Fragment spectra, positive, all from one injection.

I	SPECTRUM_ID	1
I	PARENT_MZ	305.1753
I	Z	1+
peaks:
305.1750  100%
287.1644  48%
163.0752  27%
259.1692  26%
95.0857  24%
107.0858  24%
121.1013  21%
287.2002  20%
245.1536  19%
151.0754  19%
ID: Ion formula C18H25O4+; adduct and structure open. Observed at 458 s.
Peak assignments: 95.0857 C7H11+ | 107.0858 C8H11+ | 151.0754 C9H11O2+ | 163.0752 C10H11O2+ | 245.1536 C16H21O2+ loss of C2H4O2 | 259.1692 C17H23O2+ loss of CH2O2 | 287.1644 C18H23O3+ loss of H2O | 305.1750 C18H25O4+ (precursor)

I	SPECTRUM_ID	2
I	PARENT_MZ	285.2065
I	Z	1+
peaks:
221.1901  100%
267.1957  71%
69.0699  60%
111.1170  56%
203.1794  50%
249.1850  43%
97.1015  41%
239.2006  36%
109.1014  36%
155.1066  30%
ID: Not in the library, but it fragments like Dodecanedioic acid (O=C(O)CCCCCCCCCCC(=O)O) offset by +54.0470 = +C4H6. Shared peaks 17, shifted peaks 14. Likely C16H28O4, observed as [M+H]+. The scaffold is a hypothesis. Observed at 460 s.
Peak assignments: 69.0699 C5H9+ | 97.1015 C7H13+ | 109.1014 C8H13+ | 111.1170 C8H15+ | 155.1066 C9H15O2+ | 203.1794 C15H23+ loss of CH6O4 | 221.1901 C15H25O+ loss of CH2O2 + H2O | 239.2006 C15H27O2+ loss of CH2O2 | 249.1850 C16H25O2+ loss of 2 H2O | 267.1957 C16H27O3+ loss of H2O

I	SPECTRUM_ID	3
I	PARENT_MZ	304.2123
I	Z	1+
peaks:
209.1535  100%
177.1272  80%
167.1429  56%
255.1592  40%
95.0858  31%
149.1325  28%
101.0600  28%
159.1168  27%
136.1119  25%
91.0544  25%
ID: Ion formula C15H30NO5+; adduct and structure open. Observed at 461 s.
Peak assignments: 91.0544 C7H7+ | 95.0858 C7H11+ | 101.0600 C5H9O2+ | 149.1325 C11H17+ | 159.1168 C12H15+ | 167.1429 C11H19O+ | 177.1272 C12H17O+ | 209.1535 C13H21O2+ loss of C2H9NO3 | 255.1592 C14H23O4+ loss of CH7NO

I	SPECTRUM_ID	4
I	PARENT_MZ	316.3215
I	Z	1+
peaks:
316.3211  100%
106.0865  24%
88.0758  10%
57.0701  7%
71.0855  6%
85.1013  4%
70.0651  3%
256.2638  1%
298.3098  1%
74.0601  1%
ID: Ion formula C19H42NO2+; adduct and structure open. Observed at 461 s.
Peak assignments: 57.0701 C4H9+ | 71.0855 C5H11+ | 85.1013 C6H13+ | 316.3211 C19H42NO2+ (precursor)

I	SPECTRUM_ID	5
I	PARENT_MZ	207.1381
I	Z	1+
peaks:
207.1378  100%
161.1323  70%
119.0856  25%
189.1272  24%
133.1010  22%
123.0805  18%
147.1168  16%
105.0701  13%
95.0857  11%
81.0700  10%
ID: Ion formula C13H19O2+; adduct and structure open. Observed at 462 s.
Peak assignments: 81.0700 C6H9+ | 95.0857 C7H11+ | 105.0701 C8H9+ | 119.0856 C9H11+ loss of C4H8O2 | 133.1010 C10H13+ loss of C3H6O2 | 147.1168 C11H15+ loss of C2H4O2 | 161.1323 C12H17+ loss of CH2O2 | 189.1272 C13H17O+ loss of H2O | 207.1378 C13H19O2+ (precursor)

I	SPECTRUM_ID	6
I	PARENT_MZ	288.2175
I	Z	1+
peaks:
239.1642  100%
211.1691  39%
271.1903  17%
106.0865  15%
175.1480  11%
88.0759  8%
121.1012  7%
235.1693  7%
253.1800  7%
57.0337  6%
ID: Ion formula C15H30NO4+; adduct and structure open. Observed at 462 s.
Peak assignments: 57.0337 C3H5O+ | 175.1480 C13H19+ | 211.1691 C13H23O2+ loss of C2H7NO2 | 235.1693 C15H23O2+ loss of 2 H2O + NH3 | 239.1642 C14H23O3+ loss of CH7NO | 253.1800 C15H25O3+ loss of H2O + NH3 | 271.1903 C15H27O4+ loss of NH3

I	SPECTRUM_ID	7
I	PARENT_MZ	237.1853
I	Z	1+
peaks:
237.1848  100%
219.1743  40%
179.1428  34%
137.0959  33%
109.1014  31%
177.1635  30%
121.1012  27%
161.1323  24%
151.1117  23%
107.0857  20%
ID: Ion formula C15H25O2+; adduct and structure open. Likely class: Prenol lipids. Observed at 462 s.
Peak assignments: 107.0857 C8H11+ | 109.1014 C8H13+ | 137.0959 C9H13O+ | 151.1117 C10H15O+ loss of C5H10O | 161.1323 C12H17+ loss of C3H8O2 | 177.1635 C13H21+ loss of C2H4O2 | 179.1428 C12H19O+ loss of C3H6O | 219.1743 C15H23O+ loss of H2O | 237.1848 C15H25O2+ (precursor)

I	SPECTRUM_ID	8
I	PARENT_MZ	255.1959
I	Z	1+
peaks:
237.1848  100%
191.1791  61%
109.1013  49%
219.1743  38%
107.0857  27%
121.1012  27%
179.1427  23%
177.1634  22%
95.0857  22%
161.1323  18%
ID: Ion formula C15H27O3+; adduct and structure open. Observed at 463 s.
Peak assignments: 95.0857 C7H11+ | 107.0857 C8H11+ | 109.1013 C8H13+ | 161.1323 C12H17+ loss of C3H10O3 | 177.1634 C13H21+ loss of C2H6O3 | 179.1427 C12H19O+ loss of C3H8O2 | 191.1791 C14H23+ loss of CH2O2 + H2O | 219.1743 C15H23O+ loss of 2 H2O | 237.1848 C15H25O2+ loss of H2O

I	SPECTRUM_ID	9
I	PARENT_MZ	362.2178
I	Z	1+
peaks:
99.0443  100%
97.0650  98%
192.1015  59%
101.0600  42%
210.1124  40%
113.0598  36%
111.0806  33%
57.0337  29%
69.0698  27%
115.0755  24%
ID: Ion formula C17H32NO7+; adduct and structure open. Observed at 463 s.
Peak assignments: 57.0337 C3H5O+ | 69.0698 C5H9+ | 97.0650 C6H9O+ | 99.0443 C5H7O2+ | 101.0600 C5H9O2+ | 111.0806 C7H11O+ | 113.0598 C6H9O2+ | 115.0755 C6H11O2+ | 192.1015 C11H14NO2+

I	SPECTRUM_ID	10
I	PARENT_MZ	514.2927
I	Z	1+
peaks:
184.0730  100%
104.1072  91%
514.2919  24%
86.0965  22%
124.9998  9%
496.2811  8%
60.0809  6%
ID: Lipid: LPC 18:5 (C26H44NO7P, [M+H]+). Observed at 465 s.
Peak assignments: 60.0809 C3H10N+ | 86.0965 C5H12N+ | 104.1072 C5H14NO+ | 124.9998 C2H6O4P+ | 184.0730 C5H15NO4P+ | 496.2811 C26H43NO6P+ loss of H2O | 514.2919 C26H45NO7P+ (precursor)

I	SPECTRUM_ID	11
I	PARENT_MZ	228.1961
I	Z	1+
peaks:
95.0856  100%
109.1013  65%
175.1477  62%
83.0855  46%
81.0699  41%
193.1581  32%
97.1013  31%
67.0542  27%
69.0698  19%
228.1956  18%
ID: Ion formula C13H26NO2+; adduct and structure open. Likely class: Fatty Acyls. Observed at 465 s.
Peak assignments: 67.0542 C5H7+ | 69.0698 C5H9+ | 81.0699 C6H9+ | 83.0855 C6H11+ | 95.0856 C7H11+ | 97.1013 C7H13+ | 109.1013 C8H13+ | 175.1477 C13H19+ loss of 2 H2O + NH3 | 193.1581 C13H21O+ loss of H2O + NH3 | 228.1956 C13H26NO2+ (precursor)

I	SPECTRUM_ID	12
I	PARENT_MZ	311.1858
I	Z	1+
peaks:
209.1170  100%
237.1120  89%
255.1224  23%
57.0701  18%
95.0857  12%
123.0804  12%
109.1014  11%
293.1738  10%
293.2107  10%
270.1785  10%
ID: Ion formula C17H27O5+; adduct and structure open. Observed at 466 s.
Peak assignments: 57.0701 C4H9+ | 95.0857 C7H11+ | 109.1014 C8H13+ | 209.1170 C12H17O3+ | 237.1120 C13H17O4+ loss of C4H10O | 255.1224 C13H19O5+ loss of C4H8

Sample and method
Source given for the study: environmental samples
Mass spectrometer: Q Exactive
Material: surface seawater dissolved organic matter
Setting: pier surface seawater
Extract: solid phase extraction (PPL)
Method: positive mode, MS2 DDA, Q Exactive
Study: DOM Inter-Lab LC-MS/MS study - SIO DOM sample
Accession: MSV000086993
